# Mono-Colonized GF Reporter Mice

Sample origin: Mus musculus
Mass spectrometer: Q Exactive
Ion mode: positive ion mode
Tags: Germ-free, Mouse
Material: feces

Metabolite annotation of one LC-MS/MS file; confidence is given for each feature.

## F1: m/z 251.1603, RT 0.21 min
[70.0655,8.7] <C4H8N+>; [72.0811,100.0] <C4H10N+>; [84.0809,9.9] <C5H10N+>; [198.1129,25.6] <C10H16NO3+ loss of 2 H2O + NH3>
[215.1393,23.8] <C10H19N2O3+ loss of 2 H2O>; [216.1232,29.4] <C10H18NO4+ loss of H2O + NH3>; [233.1497,11.5] <C10H21N2O4+ loss of H2O>; [234.1339,8.2] <C10H20NO5+ loss of NH3>
[251.1602,55.3] <C10H23N2O5+ precursor>
Result: C10H23N2O5+; most likely C10H22N2O5 as [M+H]+. No structure assigned. Class: Organooxygen compounds.
Chance of each structure for C10H22N2O5 [M+H]+: 5% NCCCCNCC(=O)C(O)C(O)C(O)CO (in silico); 4% NCCCCNC1C(O)OC(CO)C(O)C1O (in silico); 4% NCCCCNCC1(O)OC(CO)C(O)C1O (in silico); 3% NCCCCNC(C=O)C(O)C(O)C(O)CO (in silico); 84% other

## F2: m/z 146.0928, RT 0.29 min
[60.0561,12.3]; [72.0811,15.8] <C4H10N+ loss of CH2N2O2>; [84.0445,72.1] <C4H6NO+ loss of CH6N2O>; [84.0809,69.5]
[86.0602,35.1] <C4H8NO+ loss of CH4N2O>; [87.0442,58.6] <C4H7O2+ loss of CH5N3>; [100.1122,10.9]; [101.0598,5.8]
[102.0551,15.4] <C4H8NO2+ loss of CH4N2>; [104.0707,17.6] <C4H10NO2+ loss of CH2N2>; [128.0821,11.6] <C5H10N3O+ loss of H2O>; [130.0503,48.2]
[130.0866,29.6]; [146.0927,100.0] <C5H12N3O2+ precursor>
Result: C5H12N3O2+; most likely C5H11N3O2 as [M+H]+. No structure assigned.
Chance of each structure for C5H11N3O2 [M+H]+: 28% 4-guanidinobutanoic acid, NC(N)=NCCCC(=O)O; 72% other

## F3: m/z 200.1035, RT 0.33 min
[70.0654,12.7] <C4H8N+>; [80.9480,7.0]; [82.9450,7.1]; [84.0445,8.2] <C4H6NO+>
[84.0809,9.6] <C5H10N+>; [86.0965,7.3] <C5H12N+>; [87.0441,16.3] <C4H7O2+>; [114.0664,24.2] <C4H8N3O+ loss of C4H6O2>
[154.0977,58.4] <C7H12N3O+ loss of CH2O2>; [155.0816,7.9] <C7H11N2O2+ loss of CH3NO>; [164.9303,7.0]; [182.0928,64.7] <C8H12N3O2+ loss of H2O>
[182.1180,10.9]; [200.1035,100.0] <C8H14N3O3+ precursor>
Result: The ion is C8H14N3O3+.

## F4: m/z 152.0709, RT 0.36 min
[58.0656,7.5]; [59.0734,8.8]; [89.0598,4.2]; [100.0244,4.2]
[110.0602,5.5] <C6H8NO+ loss of C2H2O>; [124.0760,100.0] <C7H10NO+ loss of CO>; [125.0793,8.0]; [128.0195,7.7]
[152.0707,84.1] <C8H10NO2+ precursor>
Result: C8H10NO2+; most likely C8H9NO2 as [M+H]+. No structure assigned.

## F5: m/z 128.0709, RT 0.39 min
[55.0548,6.3] <C4H7+ loss of C2H3NO2>; [57.0704,22.7] <C4H9+ loss of C2HNO2>; [82.0653,19.3] <C5H8N+ loss of CH2O2>; [83.0493,10.1] <C5H7O+ loss of CH3NO>
[100.0758,100.0] <C5H10NO+ loss of CO>; [101.0792,5.6]; [111.0442,24.3] <C6H7O2+ loss of NH3>; [128.0709,17.3] <C6H10NO2+ precursor>
Result: The ion is C6H10NO2+.

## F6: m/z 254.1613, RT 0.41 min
[137.0461,4.0] <C5H5N4O+>; [167.1180,5.1] <C9H15N2O+ loss of C2H5N3O>; [194.1293,13.0] <C10H16N3O+ loss of CH4N2O>; [195.1134,89.8] <C10H15N2O2+ loss of CH5N3>
[196.1167,10.4]; [237.1346,5.6] <C11H17N4O2+ loss of NH3>; [254.1613,100.0] <C11H20N5O2+ precursor>
Result: The ion is C11H20N5O2+.

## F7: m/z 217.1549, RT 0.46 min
[72.0811,100.0] <C4H10N+>; [73.0845,6.1]; [80.9481,10.0]; [82.9450,5.9]
[84.0810,11.5] <C5H10N+>; [99.0442,6.6] <C5H7O2+>; [112.0759,46.2] <C6H10NO+>; [113.0598,6.7] <C6H9O2+>
[114.0664,28.7]; [118.0864,5.5] <C5H12NO2+ loss of C5H9NO>; [120.0811,6.4] <C8H10N+ loss of C2H11NO3>; [138.0553,4.9]
[154.9418,4.8]; [172.9526,13.2]
Result: C10H21N2O3+; most likely C10H20N2O3 as [M+H]+. No structure assigned.
Chance of each structure for C10H20N2O3 [M+H]+: 30% Valylvaline, CC(C)C(N)C(=O)NC(C(=O)O)C(C)C; 70% other

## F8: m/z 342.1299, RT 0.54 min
[70.0655,24.0] <C4H8N+>; [84.0445,5.1] <C4H6NO+>; [88.0394,4.1] <C3H6NO2+>; [116.0708,100.0] <C5H10NO2+>
[117.0742,5.5]; [181.0611,10.6] <C8H9N2O3+>
Result: C14H20N3O7+; most likely C14H19N3O7 as [M+H]+. No structure assigned.
Chance of each structure: 21% O=C(O)CC(NC(=O)C1CCC(=O)N1)C(=O)N1CCCC1C(=O)O as [M+H]+ (in silico); 3% Glu-Asp-Pro, NC(CCC(=O)O)C(=O)NC(CC(=O)O)C(=O)N1CCCC1C(=O)O as [M+H-H2O]+; 76% other

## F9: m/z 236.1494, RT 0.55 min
[75.0444,13.9] <C3H7O2+>; [95.0856,43.6] <C7H11+>; [97.0649,99.9] <C6H9O+>; [109.1014,41.3] <C8H13+>
[127.0756,23.0] <C7H11O2+>; [136.0760,13.0]; [137.0966,25.7] <C9H13O+ loss of CH9NO4>; [147.0808,17.7] <C10H11O+ loss of H11NO4>
[155.1069,100.0] <C9H15O2+ loss of CH7NO3>; [156.1101,13.2]; [165.0913,40.9] <C10H13O2+ loss of H9NO3>; [174.0554,11.6]
[183.1020,25.6] <C10H15O3+ loss of 2 H2O + NH3>; [201.1126,20.8] <C10H17O4+ loss of H2O + NH3>
Result: The ion is C10H22NO5+.

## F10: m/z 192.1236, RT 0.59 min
[87.0442,6.9] <C4H7O2+>; [93.0700,4.9] <C7H9+ loss of CH9NO4>; [95.0856,9.6] <C7H11+ loss of CH7NO4>; [97.0649,100.0] <C6H9O+ loss of C2H9NO3>
[98.0683,7.8]; [103.0392,9.2] <C4H7O3+ loss of C4H11NO>; [111.0807,31.7] <C7H11O+ loss of CH7NO3>; [119.0494,10.2]
[128.0196,5.0]; [139.0757,26.6] <C8H11O2+ loss of 2 H2O + NH3>; [157.0861,28.0] <C8H13O3+ loss of H2O + NH3>; [170.9733,4.5]
[175.0972,8.2] <C8H15O4+ loss of NH3>; [188.9250,8.7]
Result: C8H18NO4+; most likely C8H14O4 as [M+NH4]+. No structure assigned.

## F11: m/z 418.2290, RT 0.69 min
[74.0604,13.1] <C3H8NO+>; [86.0965,38.3] <C5H12N+>; [87.0554,22.8] <C3H7N2O+>; [101.0712,9.6] <C4H9N2O+>
[111.0444,9.4] <C6H7O2+>; [124.0396,11.6] <C6H6NO2+>; [145.0612,8.5] <C5H9N2O3+>; [170.0451,33.6] <C7H8NO4+>
[187.0719,46.1] <C7H11N2O4+>; [187.1446,100.0] <C9H19N2O2+>; [188.1481,8.7]; [201.1127,17.8] <C10H17O4+>
[204.0983,63.0] <C7H14N3O4+>; [215.1395,22.1] <C10H19N2O3+>
Result: C17H32N5O7+; most likely C17H31N5O7 as [M+H]+. No structure assigned.
Chance of each structure for C17H31N5O7 [M+H]+: 10% CC(C)CC(NC(=O)C(N)C(C)O)C(=O)NC(CC(N)=O)C(=O)NC(C)C(=O)O (in silico); 4% CCC(C)C(NC(=O)C(N)C(C)O)C(=O)NC(CC(N)=O)C(=O)NC(C)C(=O)O (in silico); 86% other

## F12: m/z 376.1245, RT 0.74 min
[72.0811,21.1]; [86.0965,29.5]; [137.0605,8.3] <C8H9O2+>; [143.1183,7.1]
[148.0611,14.1]; [165.0549,100.0] <C9H9O3+>; [166.0585,8.2]; [183.0656,59.9] <C9H11O4+>
[184.0694,7.5]; [201.1239,35.0]; [205.1192,11.4]; [229.1188,10.5]
[246.0599,5.1]; [258.1451,5.0]
Result: The ion is C15H22NO10+.

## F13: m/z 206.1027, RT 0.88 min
[55.0547,16.1] <C4H7+>; [83.0493,19.5] <C5H7O+>; [91.8887,13.7]; [101.0599,24.8] <C5H9O2+>
[103.0391,50.9] <C4H7O3+>; [111.0443,36.8] <C6H7O2+ loss of C2H9NO3>; [125.0601,100.0] <C7H9O2+ loss of CH7NO3>; [126.0634,12.6]
[143.0708,58.8] <C7H11O3+ loss of CH5NO2>; [153.0549,22.5] <C8H9O3+ loss of 2 H2O + NH3>; [161.0811,45.1] <C7H13O4+ loss of CH3NO>; [171.0653,58.4] <C8H11O4+ loss of H2O + NH3>
[184.9699,27.8]; [189.0762,28.4] <C8H13O5+ loss of NH3>
Result: C8H16NO5+; most likely C8H12O5 as [M+NH4]+. No structure assigned.

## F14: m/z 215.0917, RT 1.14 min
[72.0810,8.1]; [80.9481,20.7]; [95.0857,8.7] <C7H11+>; [97.0649,8.7] <C6H9O+>
[109.0650,14.1] <C7H9O+>; [111.0443,24.1] <C6H7O2+>; [123.0809,23.7]; [127.0755,13.3] <C7H11O2+ loss of C3H4O3>
[151.0755,13.0] <C9H11O2+ loss of CH2O2 + H2O>; [155.0703,7.6] <C8H11O3+ loss of C2H4O2>; [169.0862,100.0] <C9H13O3+ loss of CH2O2>; [179.0706,8.9] <C10H11O3+ loss of 2 H2O>
[192.9782,8.2]; [215.0913,11.0] <C10H15O5+ precursor>
Result: The ion is C10H15O5+.

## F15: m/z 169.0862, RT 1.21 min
[79.0545,12.3] <C6H7+ loss of C3H6O3>; [81.0701,37.9] <C6H9+ loss of C3H4O3>; [97.0650,5.4] <C6H9O+ loss of C3H4O2>; [107.0493,7.5] <C7H7O+ loss of C2H6O2>
[109.0651,100.0] <C7H9O+ loss of C2H4O2>; [110.0683,8.1]; [111.0443,15.5] <C6H7O2+ loss of C3H6O>; [123.0808,38.5]
[125.0601,15.7] <C7H9O2+ loss of C2H4O>; [126.0553,7.1]; [128.0197,4.4]; [135.0444,16.5] <C8H7O2+ loss of CH6O>
[153.0548,6.0] <C8H9O3+ loss of CH4>; [169.0863,8.0] <C9H13O3+ precursor>
Result: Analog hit: Vanylglycol | COc1cc(C(O)CO)ccc1O | [M+H-H2O]+ | delta +2.0157 | +H2. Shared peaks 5, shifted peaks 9. Ion formula C9H13O3+. The link is tentative.

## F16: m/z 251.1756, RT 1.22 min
[84.0810,100.0] <C5H10N+>; [86.0966,9.8] <C5H12N+>; [95.0858,4.9] <C7H11+>; [130.0867,64.5] <C6H12NO2+>
[203.8046,4.4]; [251.1759,19.1] <C14H23N2O2+ precursor>
Result: The ion is C14H23N2O2+.

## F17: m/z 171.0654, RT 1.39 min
[89.0710,8.4]; [100.1122,51.7]; [111.0442,100.0] <C6H7O2+ loss of C2H4O2>; [111.0807,8.3]
[125.0600,50.2] <C7H9O2+ loss of CH2O2>; [125.9612,7.9]; [130.9668,26.5]; [131.9301,9.1]
[135.0444,11.1] <C8H7O2+ loss of 2 H2O>; [142.1468,21.2]; [148.9772,33.1]; [149.9406,18.5]
[153.0549,67.2] <C8H9O3+ loss of H2O>; [171.0653,12.9] <C8H11O4+ precursor>
Result: C8H11O4+; most likely C8H10O4 as [M+H]+. No structure assigned.

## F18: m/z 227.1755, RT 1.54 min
[90.9767,53.9]; [95.0855,10.3] <C7H11+>; [100.1122,100.0] <C6H14N+>; [109.0651,15.5] <C7H9O+>
[111.0443,10.8] <C6H7O2+>; [123.0808,14.6]; [126.0553,9.3] <C6H8NO2+>; [128.9512,10.7]
[149.0966,11.0] <C10H13O+ loss of C2H10N2O>; [153.0549,10.2]; [163.9406,15.8]; [169.0863,16.8]
[209.1652,24.3] <C12H21N2O+ loss of H2O>; [227.1756,43.4] <C12H23N2O2+ precursor>
Result: The ion is C12H23N2O2+.

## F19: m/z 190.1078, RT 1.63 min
[85.0649,20.7] <C5H9O+>; [109.0650,12.7] <C7H9O+ loss of CH7NO3>; [113.0599,14.7] <C6H9O2+ loss of C2H7NO2>; [119.0495,17.0] <C8H7O+ loss of H9NO3>
[127.0757,100.0] <C7H11O2+ loss of CH5NO2>; [128.0196,8.9]; [128.0790,8.8]; [137.0601,8.6] <C8H9O2+ loss of 2 H2O + NH3>
[145.1015,5.9]; [155.0705,48.1] <C8H11O3+ loss of H2O + NH3>; [156.0739,5.0]; [167.9778,8.6]
[172.9561,13.6]; [173.0812,31.8] <C8H13O4+ loss of NH3>
Result: C8H16NO4+; most likely C8H12O4 as [M+NH4]+. No structure assigned.
Chance of each structure for C8H12O4 [M+NH4]+: 11% CC1(CCC(=O)O)CCC(=O)O1 (in silico); 8% 2-(7-oxooxepan-2-yl)acetic acid, O=C(O)CC1CCCCC(=O)O1; 4% CC1(C)OC(=O)CC1CC(=O)O; 4% 2-(3,3-dimethyl-5-oxooxolan-2-yl)acetic acid, CC1(C)CC(=O)OC1CC(=O)O; 73% other

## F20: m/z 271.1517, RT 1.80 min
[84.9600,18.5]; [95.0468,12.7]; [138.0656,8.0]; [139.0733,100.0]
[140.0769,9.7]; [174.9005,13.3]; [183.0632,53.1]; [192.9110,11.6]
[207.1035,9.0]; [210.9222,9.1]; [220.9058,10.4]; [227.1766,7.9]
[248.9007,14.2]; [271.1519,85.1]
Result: Not annotated.

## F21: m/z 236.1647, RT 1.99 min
[69.0702,9.0] <C5H9+>; [87.0442,3.0] <C4H7O2+>; [90.9767,6.1]; [91.8899,2.5]
[97.0651,2.2] <C6H9O+>; [121.1012,2.3] <C9H13+>; [122.0966,24.6] <C8H12N+>; [135.0803,2.3] <C9H11O+>
[137.0969,3.3] <C9H13O+ loss of C5H9NO>; [149.0961,2.2] <C10H13O+ loss of C4H9NO>; [177.1275,3.6] <C12H17O+ loss of C2H5NO>; [179.1070,3.6] <C11H15O2+ loss of C3H7N>
[213.9232,4.8]; [236.1647,100.0] <C14H22NO2+ precursor>
Result: The ion is C14H22NO2+.
Chance of each structure for C14H22NO2 [M]+: 13% 6-(2,4,6-trimethylpyridin-1-ium-1-yl)hexanoic acid, Cc1cc(C)[n+](CCCCCC(=O)O)c(C)c1; 6% CCc1ccc(C)[n+](CCCCCC(=O)O)c1 (in silico); 81% other

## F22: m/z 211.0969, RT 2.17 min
[88.0758,29.0]; [93.0700,25.8] <C7H9+>; [107.0857,22.2] <C8H11+>; [109.0650,93.9] <C7H9O+>
[111.0442,38.1] <C6H7O2+>; [123.0420,57.6]; [123.0807,45.0]; [149.0963,25.5] <C10H13O+ loss of CH2O3>
[151.0756,73.1] <C9H11O2+ loss of C2H4O2>; [151.1120,26.2]; [153.0549,100.0] <C8H9O3+ loss of C3H6O>; [153.0910,22.3] <C9H13O2+ loss of C2H2O2>
[165.0912,36.9] <C10H13O2+ loss of CH2O2>; [211.0951,28.0] <C11H15O4+ precursor>
Result: The ion is C11H15O4+.

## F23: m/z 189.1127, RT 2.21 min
[59.0496,100.0] <C3H7O+>; [67.0547,18.8] <C5H7+>; [69.0703,12.9] <C5H9+>; [71.0495,15.7] <C4H7O+>
[83.0857,17.2] <C6H11+>; [95.0855,48.8] <C7H11+ loss of C2H6O4>; [97.0651,30.2] <C6H9O+ loss of C3H8O3>; [99.0807,22.0] <C6H11O+ loss of C3H6O3>
[101.0599,47.7] <C5H9O2+ loss of C4H8O2>; [107.0860,12.1] <C8H11+ loss of CH6O4>; [111.0808,22.2] <C7H11O+ loss of C2H6O3>; [129.0913,94.2] <C7H13O2+ loss of C2H4O2>
[131.0708,14.3] <C6H11O3+ loss of C3H6O>; [149.0966,14.4]
Result: The ion is C9H17O4+.
Chance of each structure for C9H16O4 [M+H]+: 10% 1-hydroperoxy-4,4-dimethyl-2,3-dioxabicyclo[3.3.1]nonane, CC1(C)OOC2(OO)CCCC1C2; 90% other

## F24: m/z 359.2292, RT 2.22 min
[74.0967,14.8] <C4H12N+>; [84.0809,4.5] <C5H10N+>; [86.0966,100.0] <C5H12N+>; [131.1183,17.7] <C6H15N2O+>
[183.1132,7.6] <C9H15N2O2+>; [225.1239,8.5] <C11H17N2O3+>; [228.1346,14.1] <C10H18N3O3+>; [229.1182,9.6] <C10H17N2O4+>
[242.1501,27.7] <C11H20N3O3+>; [246.1446,4.5] <C10H20N3O4+>
Result: C16H31N4O5+; most likely C16H30N4O5 as [M+H]+. No structure assigned. Class: Carboxylic acids and derivatives.
Chance of each structure for C16H30N4O5 [M+H]+: 19% Ile-Gln-Val, CCC(C)C(N)C(=O)NC(CCC(N)=O)C(=O)NC(C(=O)O)C(C)C; 11% Leu-Gln-Val, CC(C)CC(N)C(=O)NC(CCC(N)=O)C(=O)NC(C(=O)O)C(C)C; 70% other

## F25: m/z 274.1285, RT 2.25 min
[74.0968,9.1]; [97.0649,8.9] <C6H9O+>; [101.0599,100.0] <C5H9O2+>; [111.0442,43.4] <C6H7O2+>
[139.0758,40.0] <C8H11O2+>; [151.0758,13.0] <C9H11O2+>; [153.0548,11.3] <C8H9O3+>; [181.0861,14.6] <C10H13O3+ loss of C2H7NO3>
[193.0862,8.5] <C11H13O3+ loss of CH7NO3>; [199.0972,14.3] <C10H15O4+ loss of C2H5NO2>; [221.0810,8.7] <C12H13O4+ loss of 2 H2O + NH3>; [239.0916,74.1] <C12H15O5+ loss of H2O + NH3>
[240.0947,10.6]; [241.1067,8.9]
Result: The ion is C12H20NO6+.

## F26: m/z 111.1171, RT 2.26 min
[55.0548,24.4] <C4H7+ loss of C4H8>; [69.0702,100.0] <C5H9+ loss of C3H6>; [70.0654,7.5]; [70.0736,6.7]
[70.9422,4.2]; [83.0492,5.7]; [83.0856,4.4] <C6H11+ loss of C2H4>; [87.0042,5.5]
[88.0043,9.0]; [97.0097,5.3]
Result: The ion is C8H15+.

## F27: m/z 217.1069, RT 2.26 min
[83.0858,29.5] <C6H11+>; [95.0855,33.8] <C7H11+>; [97.0649,37.3] <C6H9O+>; [107.0857,39.5] <C8H11+>
[109.1014,31.7] <C8H13+>; [111.0443,100.0] <C6H7O2+>; [111.0806,56.6] <C7H11O+>; [113.0599,33.3] <C6H9O2+>
[125.0965,77.1] <C8H13O+ loss of C2H4O4>; [135.0808,40.1] <C9H11O+ loss of CH6O4>; [153.0912,62.5] <C9H13O2+ loss of CH2O2 + H2O>; [165.0911,32.9]
[172.0970,25.3]; [181.0861,36.3] <C10H13O3+ loss of 2 H2O>
Result: The ion is C10H17O5+.

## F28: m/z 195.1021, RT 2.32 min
[89.0598,19.3]; [107.0856,8.2] <C8H11+ loss of C3H4O3>; [109.0650,7.4] <C7H9O+ loss of C4H6O2>; [111.0807,10.2] <C7H11O+ loss of C4H4O2>
[123.0808,8.3]; [125.0963,5.6] <C8H13O+ loss of C3H2O2>; [135.0808,24.7] <C9H11O+ loss of C2H4O2>; [137.0965,6.5] <C9H13O+ loss of C2H2O2>
[149.0965,10.5] <C10H13O+ loss of CH2O2>; [149.9618,7.9]; [153.0913,100.0] <C9H13O2+ loss of C2H2O>; [154.0946,10.6]
[177.0913,17.3] <C11H13O2+ loss of H2O>; [195.1022,29.3] <C11H15O3+ precursor>
Result: The ion is C11H15O3+.

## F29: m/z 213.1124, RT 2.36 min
[88.0758,22.1]; [97.0649,70.4] <C6H9O+>; [99.0441,17.7] <C5H7O2+>; [101.0598,72.2] <C5H9O2+>
[107.0857,29.7] <C8H11+>; [109.0650,49.1] <C7H9O+>; [113.0599,27.1] <C6H9O2+>; [121.1014,41.8] <C9H13+ loss of C2H4O4>
[123.0807,100.0]; [135.0807,21.4] <C9H11O+ loss of C2H6O3>; [149.0963,23.5] <C10H13O+ loss of CH2O2 + H2O>; [153.0912,54.9] <C9H13O2+ loss of C2H4O2>
[177.0912,27.4] <C11H13O2+ loss of 2 H2O>; [195.1021,40.3] <C11H15O3+ loss of H2O>
Result: The ion is C11H17O4+.

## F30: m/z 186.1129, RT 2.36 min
[81.0701,15.9] <C6H9+>; [95.0856,7.2] <C7H11+ loss of C2H5NO3>; [109.0650,100.0] <C7H9O+ loss of C2H7NO2>; [110.0684,7.8]
[111.0443,8.0] <C6H7O2+ loss of C3H9NO>; [123.0807,27.2]; [127.0757,6.3] <C7H11O2+ loss of C2H5NO>; [141.0914,5.0] <C8H13O2+ loss of CH3NO>
[151.0756,4.2] <C9H11O2+ loss of H2O + NH3>; [163.9404,4.8]; [169.0498,15.3]; [169.0861,20.9] <C9H13O3+ loss of NH3>
Result: C9H16NO3+; most likely C9H12O3 as [M+NH4]+. No structure assigned.
Chance of each structure for C9H12O3 [M+NH4]+: 8% 3-methyl-2-(3-oxobutyl)-2H-furan-5-one, CC(=O)CCC1OC(=O)C=C1C; 3% 3,5-dimethyl-5-(2-oxopropyl)furan-2-one, CC(=O)CC1(C)C=C(C)C(=O)O1; 89% other

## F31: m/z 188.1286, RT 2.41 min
[55.0548,7.1] <C4H7+>; [69.0702,10.5] <C5H9+>; [83.0857,19.2] <C6H11+>; [93.0700,16.2] <C7H9+ loss of C2H9NO3>
[107.0857,9.7] <C8H11+ loss of CH7NO3>; [109.0650,6.2] <C7H9O+ loss of C2H9NO2>; [111.0806,100.0] <C7H11O+ loss of C2H7NO2>; [112.0839,7.1]
[123.0807,6.4]; [125.0964,70.2] <C8H13O+ loss of CH5NO2>; [126.0997,6.4]; [129.0913,5.7] <C7H13O2+ loss of C2H5NO>
[153.0912,48.1] <C9H13O2+ loss of H2O + NH3>; [171.1017,13.7] <C9H15O3+ loss of NH3>
Result: The ion is C9H18NO3+.

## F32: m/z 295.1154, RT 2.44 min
[59.0496,1.0] <C3H7O+>; [97.0649,1.7] <C6H9O+>; [99.0441,1.2] <C5H7O2+>; [101.0597,1.5] <C5H9O2+>
[111.0054,2.1] <C3H4NaO3+>; [123.0807,0.9]; [125.0212,1.0] <C4H6NaO3+>; [195.1360,0.8] <C10H20NaO2+ loss of C3O4>
[207.0996,13.4] <C10H16NaO3+ loss of C3H4O3>; [208.1032,1.9]; [223.0940,1.7] <C10H16NaO4+ loss of C3H4O2>; [237.1102,0.8] <C11H18NaO4+ loss of C2H2O2>
[249.1100,2.5] <C12H18NaO4+ loss of CH2O2>; [295.1154,100.0] <C13H20NaO6+ precursor>
Result: C13H20NaO6+; most likely C13H20O6 as [M+Na]+. No structure assigned.

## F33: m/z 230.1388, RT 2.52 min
[97.0650,4.5] <C6H9O+>; [101.0598,4.9] <C5H9O2+>; [109.0650,15.5] <C7H9O+>; [121.1015,5.0] <C9H13+>
[123.0807,15.4]; [155.0705,100.0] <C8H11O3+ loss of C3H9NO>; [156.0737,7.6]
Result: The ion is C11H20NO4+.
